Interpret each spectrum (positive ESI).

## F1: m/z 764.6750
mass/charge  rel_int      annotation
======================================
465.3835     50
467.4456     57           C30H59O3+
491.3857     136
493.4238     631          C31H57O4+
495.4182     176
519.4542     242
521.4428     999          C32H59NO4+•
523.4449     90
547.4715     84           C35H63O4+
549.5004     234
747.6599     89
Which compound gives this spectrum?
Ion formula C47H90NO6+; adduct and structure open. Estimated probability 1.00. Observed at 1568 s.

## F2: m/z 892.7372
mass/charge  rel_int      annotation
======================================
91.0540      71           C7H7+
93.0696      93           C7H9+
95.0853      214          C7H11+
97.1009      108          C7H13+
107.0853     101          C8H11+
109.1010     150          C8H13+
121.1010     247          C9H13+
123.1168     99           C9H15+
131.0855     107          C10H11+
135.1168     219          C10H15+
145.1011     70           C11H13+
149.1325     101          C11H17+
219.2109     92           C16H27+
237.2212     236          C16H29O+
311.2586     152          C19H35O3+
547.4719     999          C35H63O4+
621.4873     374          C41H65O4+
649.5172     72           C43H69O4+
What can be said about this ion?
Lipid: TG 54:8 (C57H94O6, [M+NH4]+). Sum composition; the individual chains are not resolved. Observed at 1569 s.

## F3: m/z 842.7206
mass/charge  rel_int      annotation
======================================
93.0696      144          C7H9+
95.0852      398          C7H11+
97.1009      132          C7H13+
107.0854     141          C8H11+
109.1010     259          C8H13+
121.1011     343          C9H13+
123.1168     176          C9H15+
135.1168     288          C10H15+
149.1325     181          C11H17+
163.1481     155          C12H19+
237.2211     201          C16H29O+
311.2580     281          C19H35O3+
519.4404     201          C33H59O4+
545.4559     999          C35H61O4+
547.4722     481          C35H63O4+
571.4719     714          C37H63O4+
573.4871     468          C37H65O4+
599.5031     442          C39H67O4+
Best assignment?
triacylglycerol; TG 50:5; C53H92O6; [M+NH4]+. Only the total of carbons and double bonds is known. Observed at 1570 s.

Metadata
Species: Homo sapiens
Mass spectrometer: LTQ Orbitrap Velos
Method: positive ion mode lipidomics, LC-MS/MS
Material: cultured cells (lipid extract)
Time: 48 h post infection
Treatment: mock infection
Strain: Huh7 cell line
Title: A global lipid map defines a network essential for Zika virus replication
